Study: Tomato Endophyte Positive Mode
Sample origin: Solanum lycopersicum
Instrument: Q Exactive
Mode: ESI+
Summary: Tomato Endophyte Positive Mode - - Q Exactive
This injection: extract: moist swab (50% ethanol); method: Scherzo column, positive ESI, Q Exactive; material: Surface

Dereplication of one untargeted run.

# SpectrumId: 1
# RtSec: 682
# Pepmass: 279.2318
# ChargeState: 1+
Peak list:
71.0859; 20 C5H11+
81.0702; 100 C6H9+
85.1014; 29 C6H13+
93.0700; 26 C7H9+
95.0857; 92 C7H11+
99.0806; 19 C6H11O+
107.0857; 24 C8H11+
109.1013; 39 C8H13+
113.0962; 26 C7H13O+
121.1014; 21 C9H13+
123.1169; 22 C9H15+
133.1014; 23 C10H13+
147.1170; 19 C11H15+
279.2318; 94 precursor
Interpretation: The ion is C18H31O2+.

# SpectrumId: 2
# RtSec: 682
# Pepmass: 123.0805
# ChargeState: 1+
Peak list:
70.0130; 9
74.9758; 1
79.0182; 65 C5H3O+
79.0545; 2
80.0498; 1
81.0701; 13 C6H9+
88.0233; 41
95.0493; 2
95.0857; 7 C7H11+
97.0285; 1
100.0245; 11
105.0701; 2
118.0350; 5
123.0806; 100 precursor
Interpretation: Likely formula C8H10O ([M+H]+, ion C8H11O+).
Candidates for C8H10O [M+H]+, with the chance of each: 4-Ethylphenol, CCc1ccc(O)cc1 (13%); 1-Phenylethanol, CC(O)c1ccccc1 (5%); 2-Methylbenzyl alcohol, Cc1ccccc1CO (4%); 2,6-Xylenol, Cc1cccc(C)c1O (3%); none of these (75%)

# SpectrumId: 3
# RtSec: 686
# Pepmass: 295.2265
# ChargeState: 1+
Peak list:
79.0545; 50 C6H7+
81.0701; 94 C6H9+
83.0858; 45 C6H11+
91.0545; 67 C7H7+
93.0701; 78 C7H9+
95.0857; 73 C7H11+
107.0857; 52 C8H11+
109.1014; 62 C8H13+
111.0806; 48 C7H11O+
121.1015; 57 C9H13+
133.1015; 39 C10H13+
135.1169; 45 C10H15+
277.2164; 100 C18H29O2+
295.2266; 99 precursor
Interpretation: The ion is C18H31O3+.

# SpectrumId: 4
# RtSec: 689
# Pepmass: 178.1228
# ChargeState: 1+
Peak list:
88.0219; 2
91.0544; 43 C7H7+
95.0492; 1
119.0493; 81 C8H7O+
122.0602; 2
135.0317; 2
150.0552; 9
150.0915; 1
160.0766; 1
178.1228; 100 precursor
Interpretation: The ion is C11H16NO+. Possibly formed in the source.

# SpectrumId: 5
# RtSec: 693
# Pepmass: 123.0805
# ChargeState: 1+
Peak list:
70.0129; 7
79.0181; 53 C5H3O+
79.0545; 2 C6H7+
81.0701; 14 C6H9+
88.0233; 33
93.0700; 1
95.0493; 2
95.0856; 7 C7H11+
97.0286; 2
100.0244; 9
105.0699; 1
108.0571; 1
118.0350; 4
123.0806; 100 precursor
Interpretation: The ion is C8H11O+. Possibly formed in the source.

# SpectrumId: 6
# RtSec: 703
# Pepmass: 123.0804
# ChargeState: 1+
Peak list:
70.0130; 7
74.9757; 1
79.0182; 49 C5H3O+
79.0546; 2 C6H7+
81.0702; 13 C6H9+
88.0234; 31
95.0492; 2
95.0857; 7 C7H11+
97.0287; 2
100.0246; 8
105.0703; 1
108.0574; 2
118.0352; 3
123.0807; 100 precursor
Interpretation: Likely formula C8H10O ([M+H]+, ion C8H11O+).
Candidates for C8H10O [M+H]+, with the chance of each: 4-Ethylphenol, CCc1ccc(O)cc1 (13%); 1-Phenylethanol, CC(O)c1ccccc1 (5%); 2-Methylbenzyl alcohol, Cc1ccccc1CO (4%); 2,6-Xylenol, Cc1cccc(C)c1O (3%); none of these (75%)

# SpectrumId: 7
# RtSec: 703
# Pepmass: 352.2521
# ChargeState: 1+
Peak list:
70.0656; 5 C4H8N+
71.0860; 3
81.0702; 18 C6H9+
83.0859; 6 C6H11+
95.0857; 21 C7H11+
97.1015; 7 C7H13+
105.9959; 20 C2H4NO2S+
109.1014; 13 C8H13+
123.1169; 6 C9H15+
124.0066; 79 C2H6NO3S+
238.2534; 2
252.2686; 13 C17H34N+
334.2415; 100 C17H36NO3S+
352.2538; 28 precursor
Interpretation: Likely formula C17H37NO4S ([M+H]+, ion C17H38NO4S+).
Candidates for C17H37NO4S [M+H]+, with the chance of each: Capnine, CC(C)CCCCCCCCCCCC(O)C(N)CS(=O)(=O)O (30%); CCCCCCCCCCCCCCC(O)C(N)CS(=O)(=O)O (in silico) (8%); none of these (62%)

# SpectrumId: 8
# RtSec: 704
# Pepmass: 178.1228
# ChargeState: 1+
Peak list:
88.0217; 2
91.0544; 41 C7H7+
95.0490; 2
119.0494; 76 C8H7O+
122.0607; 2
135.0318; 1
150.0552; 8
178.1229; 100 precursor
Interpretation: The ion is C11H16NO+.
Candidates for C11H16NO [M]+, with the chance of each: [(E)-2-(4-hydroxyphenyl)ethenyl]-trimethylazanium, C[N+](C)(C)C=Cc1ccc(O)cc1 (12%); trimethyl(phenacyl)azanium, C[N+](C)(C)CC(=O)c1ccccc1 (10%); trimethyl-(4-methylbenzoyl)azanium, Cc1ccc(C(=O)[N+](C)(C)C)cc1 (6%); (2-formylphenyl)methyl-trimethylazanium, C[N+](C)(C)Cc1ccccc1C=O (5%); none of these (67%)

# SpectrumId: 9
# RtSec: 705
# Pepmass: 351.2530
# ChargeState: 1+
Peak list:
71.0860; 23 C5H11+
79.0546; 19 C6H7+
81.0702; 26 C6H9+
91.0544; 14 C7H7+
93.0701; 29 C7H9+
95.0857; 23 C7H11+
99.0806; 17 C6H11O+
107.0858; 20 C8H11+
121.1015; 17 C9H13+
135.1170; 23 C10H15+
151.1121; 13 C10H15O+
179.1434; 56 C12H19O+
277.2163; 18 C18H29O2+
351.2517; 100 precursor
Interpretation: The ion is C21H35O4+.

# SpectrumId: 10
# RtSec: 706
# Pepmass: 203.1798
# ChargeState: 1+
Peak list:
81.0702; 25 C6H9+
91.0542; 11 C7H7+
93.0702; 8 C7H9+
95.0857; 40 C7H11+
105.0701; 41 C8H9+
107.0857; 23 C8H11+
109.1014; 32 C8H13+
119.0858; 41 C9H11+
121.1014; 16 C9H13+
133.1014; 41 C10H13+
147.1171; 56 C11H15+
161.1330; 23 C12H17+
175.1485; 10 C13H19+
203.1799; 100 precursor
Interpretation: The ion is C15H23+.

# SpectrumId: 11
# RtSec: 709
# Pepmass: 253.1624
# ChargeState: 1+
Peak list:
81.0701; 22 C6H9+
93.0701; 18 C7H9+
95.0858; 27 C7H11+
105.0701; 39 C8H9+
107.0857; 26 C8H11+
109.1014; 22 C8H13+
119.0858; 36 C9H11+
121.1014; 22 C9H13+
133.1015; 21 C10H13+
135.1170; 12 C10H15+
147.1171; 51 C11H15+
161.1329; 16 C12H17+
203.1799; 22 C15H23+
253.1628; 100 precursor
Interpretation: Tentative composition C15H25OS+.

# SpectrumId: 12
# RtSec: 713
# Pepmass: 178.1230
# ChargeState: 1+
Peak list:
88.0218; 2
91.0544; 42 C7H7+
95.0492; 2
119.0494; 72 C8H7O+
122.0602; 1
128.9508; 1
135.0318; 1
150.0552; 9
160.0759; 1
178.1229; 100 precursor
Interpretation: The ion is C11H16NO+.
Candidates for C11H16NO [M]+, with the chance of each: [(E)-2-(4-hydroxyphenyl)ethenyl]-trimethylazanium, C[N+](C)(C)C=Cc1ccc(O)cc1 (12%); trimethyl(phenacyl)azanium, C[N+](C)(C)CC(=O)c1ccccc1 (10%); trimethyl-(4-methylbenzoyl)azanium, Cc1ccc(C(=O)[N+](C)(C)C)cc1 (6%); (2-formylphenyl)methyl-trimethylazanium, C[N+](C)(C)Cc1ccccc1C=O (5%); none of these (67%)

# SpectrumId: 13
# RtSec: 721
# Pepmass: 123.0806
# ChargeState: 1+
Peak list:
70.0130; 4
79.0182; 33 C5H3O+
79.0545; 2 C6H7+
81.0702; 11 C6H9+
88.0234; 19
93.0699; 1
95.0492; 2 C6H7O+
95.0857; 7 C7H11+
97.0289; 1
100.0245; 5
105.0700; 1 C8H9+
108.0571; 1
118.0351; 2
123.0807; 100 precursor
Interpretation: Likely formula C8H10O ([M+H]+, ion C8H11O+).
Candidates for C8H10O [M+H]+, with the chance of each: 4-Ethylphenol, CCc1ccc(O)cc1 (13%); 1-Phenylethanol, CC(O)c1ccccc1 (5%); 2-Methylbenzyl alcohol, Cc1ccccc1CO (4%); 2,6-Xylenol, Cc1cccc(C)c1O (3%); none of these (75%)

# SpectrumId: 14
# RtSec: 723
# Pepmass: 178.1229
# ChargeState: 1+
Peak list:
88.0218; 2
91.0544; 42 C7H7+
95.0493; 2
119.0494; 80 C8H7O+
122.0605; 2
135.0318; 1
150.0553; 8
160.0760; 1
160.1207; 1
178.1230; 100 precursor
Interpretation: The ion is C11H16NO+.
Candidates for C11H16NO [M]+, with the chance of each: [(E)-2-(4-hydroxyphenyl)ethenyl]-trimethylazanium, C[N+](C)(C)C=Cc1ccc(O)cc1 (12%); trimethyl(phenacyl)azanium, C[N+](C)(C)CC(=O)c1ccccc1 (10%); trimethyl-(4-methylbenzoyl)azanium, Cc1ccc(C(=O)[N+](C)(C)C)cc1 (6%); (2-formylphenyl)methyl-trimethylazanium, C[N+](C)(C)Cc1ccccc1C=O (5%); none of these (67%)

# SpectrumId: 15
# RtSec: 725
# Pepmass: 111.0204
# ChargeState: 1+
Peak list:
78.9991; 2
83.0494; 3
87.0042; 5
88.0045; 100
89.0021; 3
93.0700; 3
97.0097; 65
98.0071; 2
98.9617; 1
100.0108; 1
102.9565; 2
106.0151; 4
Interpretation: Unknown.

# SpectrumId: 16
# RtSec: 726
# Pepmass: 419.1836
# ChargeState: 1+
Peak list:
81.0700; 10 C6H9+
91.0540; 4 C7H7+
93.0701; 8 C7H9+
95.0856; 10 C7H11+
105.0703; 5 C8H9+
107.0857; 8 C8H11+
109.1014; 10 C8H13+
119.0857; 6 C9H11+
121.1012; 6 C9H13+
123.1169; 5 C9H15+
133.1014; 6 C10H13+
147.1174; 5 C11H15+
153.0548; 7 C8H9O3+
419.1836; 100 precursor
Interpretation: Level 4: C21H32O6 | [M+K]+.

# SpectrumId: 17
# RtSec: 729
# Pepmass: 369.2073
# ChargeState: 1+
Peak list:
95.0858; 15 C7H11+
107.0858; 32 C8H11+
109.1014; 60 C8H13+
215.1075; 31 C14H15O2+
225.0916; 26 C15H13O2+
229.1226; 23 C15H17O2+
239.1073; 76 C16H15O2+
243.1020; 24 C15H15O3+
261.1125; 24 C15H17O4+
309.1484; 25 C20H21O3+
323.2009; 100 C22H27O2+
341.2118; 13 C22H29O3+
351.1962; 44 C23H27O3+
369.2068; 68 precursor
Interpretation: The ion is best explained as C23H29O4+.

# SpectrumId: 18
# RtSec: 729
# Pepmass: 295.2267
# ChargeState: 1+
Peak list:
79.0544; 49 C6H7+
81.0703; 99 C6H9+
93.0702; 74 C7H9+
95.0858; 80 C7H11+
105.0702; 33 C8H9+
107.0857; 64 C8H11+
109.1014; 77 C8H13+
119.0859; 43 C9H11+
121.1015; 70 C9H13+
123.0805; 36 C8H11O+
133.1015; 39 C10H13+
135.1172; 56 C10H15+
277.2170; 100 C18H29O2+
295.2257; 89 precursor
Interpretation: The ion is C18H31O3+.

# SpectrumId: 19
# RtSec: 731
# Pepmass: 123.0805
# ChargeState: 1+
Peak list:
70.0130; 3
79.0182; 25 C5H3O+
79.0546; 2 C6H7+
80.0499; 1
81.0702; 11 C6H9+
88.0234; 17
93.0701; 1 C7H9+
95.0492; 2 C6H7O+
95.0857; 7 C7H11+
100.0246; 3
105.0700; 1 C8H9+
108.0570; 1
118.0350; 1
123.0807; 100 precursor
Interpretation: Likely formula C8H10O ([M+H]+, ion C8H11O+).
Candidates for C8H10O [M+H]+, with the chance of each: 4-Ethylphenol, CCc1ccc(O)cc1 (13%); 1-Phenylethanol, CC(O)c1ccccc1 (5%); 2-Methylbenzyl alcohol, Cc1ccccc1CO (4%); 2,6-Xylenol, Cc1cccc(C)c1O (3%); none of these (75%)

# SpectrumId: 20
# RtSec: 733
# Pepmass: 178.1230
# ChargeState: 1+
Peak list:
88.0216; 2
91.0544; 43 C7H7+
95.0493; 1
119.0494; 81 C8H7O+
122.0604; 1
135.0317; 1
146.9615; 1
150.0553; 10
178.1229; 100 precursor
Interpretation: The ion is C11H16NO+.
Candidates for C11H16NO [M]+, with the chance of each: [(E)-2-(4-hydroxyphenyl)ethenyl]-trimethylazanium, C[N+](C)(C)C=Cc1ccc(O)cc1 (12%); trimethyl(phenacyl)azanium, C[N+](C)(C)CC(=O)c1ccccc1 (10%); trimethyl-(4-methylbenzoyl)azanium, Cc1ccc(C(=O)[N+](C)(C)C)cc1 (6%); (2-formylphenyl)methyl-trimethylazanium, C[N+](C)(C)Cc1ccccc1C=O (5%); none of these (67%)

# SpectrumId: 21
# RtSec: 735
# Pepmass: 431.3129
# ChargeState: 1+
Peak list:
81.0701; 18 C6H9+
83.0857; 10 C6H11+
93.0699; 9 C7H9+
95.0855; 13 C7H11+
106.0501; 48 C3H8NO3+
109.1013; 10 C8H13+
116.0344; 37 C4H6NO3+
135.1169; 10 C10H15+
145.0610; 100 C5H9N2O3+
280.2633; 15 C18H34NO+
298.2742; 22 C18H36NO2+
326.2684; 24 C19H36NO3+
395.2921; 15 C22H39N2O4+
413.3019; 24 C22H41N2O5+
Interpretation: Likely formula C22H42N2O6 ([M+H]+, ion C22H43N2O6+). Likely class: Carboxylic acids and derivatives.
Candidates for C22H42N2O6 [M+H]+, with the chance of each: N-3-hydroxy-13-methyl-hexadecanoyl glycyl-serine, CC(C)CCCCCCCCCCCC(O)CC(=O)NCC(=O)NC(CO)C(=O)O (30%); CCCCCCCCCCCCCCC(O)CC(=O)NCC(=O)NC(CO)C(=O)O (in silico) (3%); CCCC(C)CCCCCCCCCC(O)CC(=O)NCC(=O)NC(CO)C(=O)O (3%); none of these (64%)

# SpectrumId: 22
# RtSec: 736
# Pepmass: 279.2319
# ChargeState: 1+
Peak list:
79.0545; 11 C6H7+
81.0702; 100 C6H9+
93.0701; 15 C7H9+
95.0857; 92 C7H11+
107.0857; 13 C8H11+
109.1014; 37 C8H13+
121.1014; 12 C9H13+
123.1170; 24 C9H15+
131.0860; 8 C10H11+
135.1171; 10 C10H15+
137.1328; 17 C10H17+
173.1329; 11
219.0579; 8
279.2323; 44 precursor
Interpretation: Lipid FA 18:3 (C18H30O2, [M+H]+), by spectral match. The chain is known only by its carbons and double bonds.

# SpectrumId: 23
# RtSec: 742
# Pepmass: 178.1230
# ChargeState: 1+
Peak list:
88.0218; 2
91.0544; 42 C7H7+
95.0494; 2
119.0494; 79 C8H7O+
122.0603; 2
135.0317; 1
146.9618; 1
150.0553; 9
178.1229; 100 precursor
Interpretation: The ion is C11H16NO+.
Candidates for C11H16NO [M]+, with the chance of each: [(E)-2-(4-hydroxyphenyl)ethenyl]-trimethylazanium, C[N+](C)(C)C=Cc1ccc(O)cc1 (12%); trimethyl(phenacyl)azanium, C[N+](C)(C)CC(=O)c1ccccc1 (10%); trimethyl-(4-methylbenzoyl)azanium, Cc1ccc(C(=O)[N+](C)(C)C)cc1 (6%); (2-formylphenyl)methyl-trimethylazanium, C[N+](C)(C)Cc1ccccc1C=O (5%); none of these (67%)

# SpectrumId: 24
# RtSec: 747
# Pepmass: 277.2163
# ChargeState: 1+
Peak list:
71.0859; 19 C5H11+
79.0546; 59 C6H7+
81.0702; 52 C6H9+
91.0544; 27 C7H7+
93.0701; 100 C7H9+
95.0857; 42 C7H11+
105.0701; 22 C8H9+
107.0857; 67 C8H11+
109.1014; 18 C8H13+
121.1014; 60 C9H13+
135.1170; 62 C10H15+
149.1328; 21 C11H17+
179.1434; 27 C12H19O+
277.2165; 85 precursor
Interpretation: The ion is C18H29O2+.

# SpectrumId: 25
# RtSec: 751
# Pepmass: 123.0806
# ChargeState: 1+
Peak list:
70.0130; 2
72.9376; 1
79.0182; 11 C5H3O+
79.0546; 2 C6H7+
81.0702; 13 C6H9+
88.0234; 8
90.9481; 1
93.0702; 1 C7H9+
95.0493; 2 C6H7O+
95.0857; 6 C7H11+
100.0245; 1
105.0701; 1 C8H9+
108.0573; 1
123.0807; 100 precursor
Interpretation: Likely formula C8H10O ([M+H]+, ion C8H11O+).
Candidates for C8H10O [M+H]+, with the chance of each: 4-Ethylphenol, CCc1ccc(O)cc1 (13%); 1-Phenylethanol, CC(O)c1ccccc1 (5%); 2-Methylbenzyl alcohol, Cc1ccccc1CO (4%); 2,6-Xylenol, Cc1cccc(C)c1O (3%); none of these (75%)

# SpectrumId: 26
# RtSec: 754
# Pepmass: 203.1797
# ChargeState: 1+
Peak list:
81.0701; 21 C6H9+
91.0543; 11 C7H7+
93.0700; 13 C7H9+
95.0857; 43 C7H11+
105.0701; 38 C8H9+
107.0857; 24 C8H11+
109.1013; 26 C8H13+
119.0857; 33 C9H11+
121.1013; 19 C9H13+
133.1013; 27 C10H13+
147.1171; 78 C11H15+
161.1329; 18 C12H17+
175.1485; 10 C13H19+
203.1798; 100 precursor
Interpretation: The ion is C15H23+.

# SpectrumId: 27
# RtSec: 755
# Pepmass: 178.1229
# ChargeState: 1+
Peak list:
88.0218; 2
91.0544; 42 C7H7+
95.0493; 2
119.0494; 78 C8H7O+
122.0602; 2
122.1050; 1
135.0317; 1
146.9613; 1
150.0552; 8
150.0915; 1
178.1229; 100 precursor
Interpretation: The ion is C11H16NO+.
Candidates for C11H16NO [M]+, with the chance of each: [(E)-2-(4-hydroxyphenyl)ethenyl]-trimethylazanium, C[N+](C)(C)C=Cc1ccc(O)cc1 (12%); trimethyl(phenacyl)azanium, C[N+](C)(C)CC(=O)c1ccccc1 (10%); trimethyl-(4-methylbenzoyl)azanium, Cc1ccc(C(=O)[N+](C)(C)C)cc1 (6%); (2-formylphenyl)methyl-trimethylazanium, C[N+](C)(C)Cc1ccccc1C=O (5%); none of these (67%)

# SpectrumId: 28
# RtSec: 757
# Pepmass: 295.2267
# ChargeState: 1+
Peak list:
79.0546; 52 C6H7+
81.0702; 77 C6H9+
91.0545; 72 C7H7+
93.0701; 79 C7H9+
95.0857; 72 C7H11+
107.0858; 63 C8H11+
109.1015; 56 C8H13+
121.1014; 80 C9H13+
133.1015; 49 C10H13+
151.1120; 64 C10H15O+
235.1124; 59
249.1857; 78 C16H25O2+
277.2167; 100 C18H29O2+
295.2275; 91 precursor
Interpretation: The ion is C18H31O3+.

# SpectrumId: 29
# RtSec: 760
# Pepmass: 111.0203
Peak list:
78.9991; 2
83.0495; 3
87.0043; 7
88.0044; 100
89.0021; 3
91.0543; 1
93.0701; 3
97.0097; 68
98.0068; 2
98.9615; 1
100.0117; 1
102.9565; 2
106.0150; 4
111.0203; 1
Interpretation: No confident match or formula.

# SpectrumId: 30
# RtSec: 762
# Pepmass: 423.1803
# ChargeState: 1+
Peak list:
81.0702; 11 C6H9+
95.0857; 12 C7H11+
119.0858; 24 C9H11+
131.0858; 9 C10H11+
133.1014; 12 C10H13+
140.0346; 10
145.1014; 11 C11H13+
159.1172; 27 C12H15+
173.1329; 12 C13H17+
201.1277; 23 C14H17O+
203.1436; 10 C14H19O+
221.0450; 12 C11H9O5+
395.1863; 14 C24H27O5+
423.1807; 100 precursor
Interpretation: Tentative composition C25H27O6+.

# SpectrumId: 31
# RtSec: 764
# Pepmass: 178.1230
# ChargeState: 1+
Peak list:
88.0216; 2
90.9480; 1
91.0544; 42 C7H7+
95.0494; 1
119.0494; 82 C8H7O+
122.0605; 2
128.9513; 2
131.9746; 1
135.0318; 1
146.9615; 1
150.0554; 9
178.1230; 100 precursor
Interpretation: The ion is C11H16NO+.
Candidates for C11H16NO [M]+, with the chance of each: [(E)-2-(4-hydroxyphenyl)ethenyl]-trimethylazanium, C[N+](C)(C)C=Cc1ccc(O)cc1 (12%); trimethyl(phenacyl)azanium, C[N+](C)(C)CC(=O)c1ccccc1 (10%); trimethyl-(4-methylbenzoyl)azanium, Cc1ccc(C(=O)[N+](C)(C)C)cc1 (6%); (2-formylphenyl)methyl-trimethylazanium, C[N+](C)(C)Cc1ccccc1C=O (5%); none of these (67%)

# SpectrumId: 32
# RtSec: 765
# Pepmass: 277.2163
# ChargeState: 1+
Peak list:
79.0545; 43 C6H7+
81.0701; 53 C6H9+
93.0701; 88 C7H9+
95.0858; 38 C7H11+
105.0702; 35 C8H9+
107.0857; 62 C8H11+
109.0650; 31 C7H9O+
109.1014; 29 C8H13+
121.1015; 61 C9H13+
123.0807; 35 C8H11O+
133.1015; 28 C10H13+
135.1171; 36 C10H15+
231.1755; 25 C16H23O+
277.2163; 100 precursor
Interpretation: The ion is C18H29O2+.

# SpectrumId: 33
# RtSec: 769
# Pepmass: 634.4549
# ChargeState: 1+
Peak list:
71.0859; 35 C5H11+
85.1015; 24 C6H13+
87.0443; 19 C4H7O2+
89.0599; 100 C4H9O2+
121.0650; 28 C8H9O+
131.0705; 8 C6H11O3+
133.0862; 71 C6H13O3+
147.0808; 13 C10H11O+
165.0914; 13 C10H13O2+
177.1126; 21 C8H17O4+
247.2062; 24 C17H27O+
291.2320; 36 C19H31O2+
447.3482; 11
617.4277; 11 C33H61O10+
Interpretation: Level 2: Nonoxynol-9 | C33H60O10 | [M+NH4]+ | c1cc(CCCCCCCCC)ccc1OCCOCCOCCOCCOCCOCCOCCOCCOCCO
